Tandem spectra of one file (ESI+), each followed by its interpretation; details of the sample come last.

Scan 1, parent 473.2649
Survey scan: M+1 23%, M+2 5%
strong (>30%): 70.0659 [C4H8N+] 116.0708 [C5H10NO2+] 120.0810 [C8H10N+]
medium (5-30%): 103.0547 [C8H7+] 308.1857 [C17H26NO4+] 358.1566 358.2007 [C21H28NO4+] 455.2526
weak (<5%): 67.0551 91.0547 [C7H7+] 165.0914 280.1925
The ion is C26H37N2O6+. Retention 3.2 min.

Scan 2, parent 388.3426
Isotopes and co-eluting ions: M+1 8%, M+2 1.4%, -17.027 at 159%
strong (>30%): 101.0602 [C5H9O2+] 111.0445 [C6H7O2+] 129.0548 [C6H9O3+] 147.0652 [C6H11O4+] 259.1905 [C14H27O4+] 371.3150 [C22H43O4+ (NH3 lost)]
medium (5-30%): 55.0551 [C4H7+] 57.0707 [C4H9+] 59.0500 [C3H7O+] 71.0864 [C5H11+] 83.0497 [C5H7O+] 241.1801
weak (<5%): 105.0701 106.0737
The ion is C22H46NO4+. Class: Fatty Acyls. Retention 2.8 min.

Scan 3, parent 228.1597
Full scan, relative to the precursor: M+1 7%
strong (>30%): 133.1019 [C10H13+ (C2H9NO3 lost)] 147.1169 [C11H15+ (CH7NO3 lost)] 193.1224 [C12H17O2+ (H2O + NH3 lost)]
medium (5-30%): 55.0551 [C4H7+] 67.0551 [C5H7+] 69.0705 [C5H9+] 79.0551 [C6H7+] 81.0706 [C6H9+] 91.0549 [C7H7+] 93.0703 [C7H9+] 95.0860 [C7H11+] 105.0704 [C8H9+] 119.0863 [C9H11+] 149.1319 [C11H17+ (CH5NO3 lost)] 165.1276 [C11H17O+ (CH5NO2 lost)] 175.1120 [C12H15O+ (2 H2O + NH3 lost)] 175.1476 192.1391 [C12H18NO+ (2 H2O lost)] 210.1174 210.1488 [C12H20NO2+ (H2O lost)] 211.1326 [C12H19O3+ (NH3 lost)] 228.1592 [C12H22NO3+ precursor]
weak (<5%): 55.0187 [C3H3O+] 58.9334 83.0863 [C6H11+] 95.0495 [C6H7O+] 193.1588 217.0580
The ion is C12H22NO3+. Retention 3.3 min.

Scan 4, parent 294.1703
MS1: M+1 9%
strong (>30%): 231.1381 [C15H19O2+ (CH5NO2 lost)] 259.1331 [C16H19O3+ (H2O + NH3 lost)] 277.1437 [C16H21O4+ (NH3 lost)]
medium (5-30%): 165.0911 [C10H13O2+] 241.1224 [C16H17O2+ (2 H2O + NH3 lost)]
weak (<5%): 91.0548 189.0911 [C12H13O2+] 215.1064 [C14H15O2+ (C2H9NO2 lost)] 294.1696 [C16H24NO4+ precursor]
Likely formula C16H20O4 ([M+NH4]+, ion C16H24NO4+). Retention 3.0 min.
Candidates for C16H20O4 [M+NH4]+, with the chance of each: CC1=C(C)C(=O)C(CCC2(C)CCC(=O)O2)=C(C)C1=O (0.24); CC(=CCC1=C(C)C(=O)C(C)=C(C)C1=O)CCC(=O)O (0.16); something else (0.60)

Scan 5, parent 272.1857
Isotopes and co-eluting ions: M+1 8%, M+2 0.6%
strong (>30%): 62.0609 [C2H8NO+] 236.1644 [C14H22NO2+ (2 H2O lost)] 254.1750 [C14H24NO3+ (H2O lost)] 272.1824
medium (5-30%): 55.0553 [C4H7+] 67.0552 [C5H7+] 70.0293 [C3H4NO+] 72.0453 [C3H6NO+] 79.0551 [C6H7+] 81.0706 [C6H9+] 91.0551 [C7H7+] 95.0863 [C7H11+] 105.0705 [C8H9+] 133.1019 [C10H13+] 147.1171 [C11H15+] 165.1281 [C11H17O+] 175.1119 [C12H15O+ (C2H11NO3 lost)] 193.1224 [C12H17O2+ (C2H9NO2 lost)]
weak (<5%): 69.0708 93.0704 149.1330
The ion is C14H26NO4+. Retention 3.2 min.

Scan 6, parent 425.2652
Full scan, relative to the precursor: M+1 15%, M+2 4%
strong (>30%): 70.0659 [C4H8N+] 116.0710 [C5H10NO2+]
medium (5-30%): 55.0551 [C4H7+] 72.0816 [C4H10N+] 280.1908 [C16H26NO3+] 308.1855 [C17H26NO4+] 310.2006 [C17H28NO4+] 354.2506 372.2614 407.2534 [C22H35N2O5+ (H2O lost)] 425.2628 [C22H37N2O6+ precursor]
weak (<5%): 105.0702 193.1222 215.1391 262.1799
Likely formula C22H36N2O6 ([M+H]+, ion C22H37N2O6+). Class: Carboxylic acids and derivatives. Retention 3.3 min.
Candidates for C22H36N2O6 [M+H]+, with the chance of each: CC(C)C(NC(=O)CC1CCC(=O)C1CCCCCO)C(=O)N1CCCC1C(=O)O (in silico) (0.10); something else (0.90)

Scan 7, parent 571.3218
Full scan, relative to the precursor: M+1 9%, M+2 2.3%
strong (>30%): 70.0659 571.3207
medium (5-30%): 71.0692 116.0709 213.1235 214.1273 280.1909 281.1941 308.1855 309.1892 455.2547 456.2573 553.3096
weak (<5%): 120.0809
Not annotated. Retention 3.2 min.

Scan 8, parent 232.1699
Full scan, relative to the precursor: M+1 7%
strong (>30%): 174.1279 [C12H16N+ (C3H6O lost)] 232.1698 [C15H22NO+ precursor]
medium (5-30%): 118.0654 [C8H8N+] 132.0811 [C9H10N+] 144.0803 [C10H10N+ (C5H12O lost)] 158.0966 [C11H12N+ (C4H10O lost)] 159.1042
weak (<5%): 145.0890
Likely formula C15H21NO ([M+H]+, ion C15H22NO+). Retention 3.0 min.

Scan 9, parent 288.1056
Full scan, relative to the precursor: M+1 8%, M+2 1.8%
strong (>30%): 72.0452 [C3H6NO+] 88.0222 [C3H6NS+] 107.0495 [C7H7O+] 182.0633 [C9H12NOS+] 288.1053 [C16H18NO2S+ precursor]
medium (5-30%): 72.9989 194.0636 [C10H12NOS+ (C6H6O lost)]
Likely formula C16H17NO2S ([M+H]+, ion C16H18NO2S+). Class: Benzene and substituted derivatives. Retention 3.0 min.
Candidates for C16H17NO2S [M+H]+, with the chance of each: CN(C)C(=S)Oc1ccc(Cc2ccccc2O)cc1 (in silico) (0.20); something else (0.80)

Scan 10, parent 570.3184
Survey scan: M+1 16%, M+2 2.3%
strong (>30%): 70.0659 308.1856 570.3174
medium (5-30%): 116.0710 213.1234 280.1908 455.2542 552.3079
No confident match or formula. Retention 3.1 min.

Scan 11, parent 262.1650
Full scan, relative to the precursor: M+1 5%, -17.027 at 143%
strong (>30%): 191.1067 [C12H15O2+ (H9NO3 lost)] 209.1174 [C12H17O3+ (2 H2O + NH3 lost)] 227.1280 [C12H19O4+ (H2O + NH3 lost)] 245.1384 [C12H21O5+ (NH3 lost)]
medium (5-30%): 67.0552 [C5H7+] 71.0863 [C5H11+] 79.0552 [C6H7+] 81.0705 [C6H9+] 83.0497 [C5H7O+] 91.0550 [C7H7+] 93.0704 [C7H9+] 99.0811 [C6H11O+] 111.0446 [C6H7O2+] 121.1011 [C9H13+] 135.1170 [C10H15+] 145.1014 [C11H13+] 163.1114 [C11H15O+ (CH9NO4 lost)] 181.1225 [C11H17O2+ (CH7NO3 lost)] 199.1326 [C11H19O3+ (CH5NO2 lost)]
weak (<5%): 107.0862 [C8H11+]
Likely formula C12H20O5 ([M+NH4]+, ion C12H24NO5+). Retention 3.3 min.

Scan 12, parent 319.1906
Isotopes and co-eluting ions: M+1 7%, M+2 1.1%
strong (>30%): 165.0911 [C10H13O2+] 301.1798 [C19H25O3+ (H2O lost)] 319.1909 [C19H27O4+ precursor]
medium (5-30%): 55.0552 [C4H7+] 67.0550 [C5H7+] 79.0549 [C6H7+] 91.0548 [C7H7+] 93.0705 [C7H9+] 105.0704 [C8H9+] 107.0862 [C8H11+] 109.1016 [C8H13+] 119.0858 [C9H11+] 125.0963 [C8H13O+] 137.0961 [C9H13O+] 149.0962 [C10H13O+] 177.0913 [C11H13O2+] 189.0912 [C12H13O2+] 203.1066 [C13H15O2+] 273.1486 [C17H21O3+ (C2H6O lost)] 273.1852 [C18H25O2+ (CH2O2 lost)] 283.1691 [C19H23O2+ (2 H2O lost)] 291.1588 [C17H23O4+ (C2H4 lost)]
weak (<5%): 81.0707 [C6H9+] 97.1020 121.1016 191.1068 [C12H15O2+] 205.1221 [C13H17O2+] 255.1753 [C18H23O+ (CH2O2 + H2O lost)]
The ion is C19H27O4+. Retention 3.1 min.

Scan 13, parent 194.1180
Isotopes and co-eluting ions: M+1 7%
strong (>30%): 88.0764 [C4H10NO+] 107.0496 [C7H7O+ (C4H9NO lost)] 194.1176 [C11H16NO2+ precursor]
medium (5-30%): 79.0551 [C6H7+]
weak (<5%): 95.0499 [C6H7O+ (C5H9NO lost)] 177.1136
Likely formula C11H15NO2 ([M+H]+, ion C11H16NO2+). Retention 3.2 min.
Candidates for C11H15NO2 [M+H]+, with the chance of each: 2-(morpholin-4-ylmethyl)phenol, Oc1ccccc1CN1CCOCC1 (0.14); something else (0.86)

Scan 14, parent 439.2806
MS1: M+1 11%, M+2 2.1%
strong (>30%): 70.0659 [C4H8N+] 86.0971 [C5H12N+] 116.0710 [C5H10NO2+] 324.2171 [C18H30NO4+]
medium (5-30%): 296.2228 [C17H30NO3+] 308.1855 [C17H26NO4+] 421.2693 [C23H37N2O5+ (H2O lost)] 439.2787 [C23H39N2O6+ precursor]
weak (<5%): 280.1915
Likely formula C23H38N2O6 ([M+H]+, ion C23H39N2O6+). Class: Carboxylic acids and derivatives. Retention 3.2 min.
Candidates for C23H38N2O6 [M+H]+, with the chance of each: CCC(C)C(NC(=O)CC1CCC(=O)C1CCCCCO)C(=O)N1CCCC1C(=O)O (in silico) (0.12); something else (0.88)

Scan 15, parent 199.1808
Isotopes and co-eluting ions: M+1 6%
strong (>30%): 74.0972 [C4H12N+] 100.0763 [C5H10NO+ (C6H13N lost)] 199.1806 [C11H23N2O+ precursor]
medium (5-30%): 55.0549 [C4H7+] 72.0452 [C3H6NO+] 83.0860 [C6H11+] 111.0445
Likely formula C11H22N2O ([M+H]+, ion C11H23N2O+). Class: Organic carbonic acids and derivatives. Retention 3.1 min.
Candidates for C11H22N2O [M+H]+, with the chance of each: 3-cyclohexyl-1,1-diethylurea, CCN(CC)C(=O)NC1CCCCC1 (0.20); something else (0.80)

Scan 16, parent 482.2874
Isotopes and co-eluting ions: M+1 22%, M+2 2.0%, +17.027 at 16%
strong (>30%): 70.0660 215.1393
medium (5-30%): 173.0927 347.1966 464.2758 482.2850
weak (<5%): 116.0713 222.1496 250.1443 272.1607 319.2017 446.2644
No confident match or formula. Retention 3.4 min.

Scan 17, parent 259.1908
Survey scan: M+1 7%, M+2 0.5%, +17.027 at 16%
strong (>30%): 101.0602 [C5H9O2+] 111.0444 [C6H7O2+] 129.0548 [C6H9O3+] 147.0653 [C6H11O4+]
medium (5-30%): 55.0551 [C4H7+] 57.0707 [C4H9+] 71.0863 [C5H11+] 83.0498 [C5H7O+]
weak (<5%): 59.0501
The ion is C14H27O4+. Class: Fatty Acyls. Retention 2.8 min.

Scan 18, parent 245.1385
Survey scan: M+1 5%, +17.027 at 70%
strong (>30%): 135.1169 [C10H15+] 191.1068 [C12H15O2+ (3 H2O lost)] 209.1173 [C12H17O3+ (2 H2O lost)]
medium (5-30%): 55.0551 [C4H7+] 62.0610 67.0550 [C5H7+] 69.0705 [C5H9+] 71.0863 [C5H11+] 79.0549 [C6H7+] 81.0706 [C6H9+] 83.0498 [C5H7O+] 86.0970 91.0548 [C7H7+] 93.0705 [C7H9+] 99.0810 [C6H11O+] 105.0703 [C8H9+] 107.0860 [C8H11+] 111.0444 [C6H7O2+] 121.1013 [C9H13+] 131.0862 [C10H11+] 145.1011 [C11H13+] 149.0962 [C10H13O+ (C2H8O4 lost)] 153.1272 [C10H17O+ (C2H4O4 lost)] 156.1020 163.1118 [C11H15O+ (CH6O4 lost)] 181.1223 [C11H17O2+ (CH2O2 + H2O lost)] 199.1330 [C11H19O3+ (CH2O2 lost)] 227.1276 [C12H19O4+ (H2O lost)]
The ion is C12H21O5+. Retention 3.3 min.

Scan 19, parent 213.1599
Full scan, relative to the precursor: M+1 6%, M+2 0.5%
strong (>30%): 88.0763 [C4H10NO+] 213.1598 [C11H21N2O2+ precursor]
medium (5-30%): 55.0551 [C4H7+] 70.0659 [C4H8N+] 131.0815 [C5H11N2O2+ (C6H10 lost)]
weak (<5%): 70.0295 83.0861 [C6H11+] 114.0552 [C5H8NO2+ (C6H13N lost)] 119.0493
The ion is C11H21N2O2+. Class: Oxazinanes. Retention 3.2 min.

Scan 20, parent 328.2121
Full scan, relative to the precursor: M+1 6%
strong (>30%): 72.0816 [C4H10N+] 118.0866 [C5H12NO2+] 193.1224 [C12H17O2+] 264.1960 310.2015 [C17H28NO4+ (H2O lost)] 328.2120 [C17H30NO5+ precursor]
medium (5-30%): 55.0551 [C4H7+] 67.0551 [C5H7+] 79.0551 [C6H7+] 81.0706 [C6H9+] 91.0549 [C7H7+] 105.0705 [C8H9+] 133.1014 [C10H13+] 147.1170 165.1278 282.2063 [C16H28NO3+ (CH2O2 lost)]
weak (<5%): 69.0707 [C5H9+] 93.0701 [C7H9+] 95.0495 [C6H7O+] 95.0863 [C7H11+] 175.1119 208.1342 211.1329 [C12H19O3+]
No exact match. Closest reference: FA 12:2 amide of valine ([M+H]+ 296.2220), shifted by +31.9898 (+O2). Formula C17H29NO5, [M+H]+. Treat the relationship as a lead only. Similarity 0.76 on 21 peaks. Retention 3.4 min.

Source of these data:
Organism: Homo sapiens
Acquired on: Thermo Q Exactive HF hybrid Orbitrap
Preparation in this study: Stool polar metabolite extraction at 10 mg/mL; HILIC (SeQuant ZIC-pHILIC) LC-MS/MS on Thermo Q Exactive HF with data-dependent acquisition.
Run details: material: feces; time: infancy; clinical group: peanut allergic; chromatography: HILIC; SeQuant ZIC-pHILIC (150 x 2.1 mm,5um); allergic infant: Allergic infant
Study: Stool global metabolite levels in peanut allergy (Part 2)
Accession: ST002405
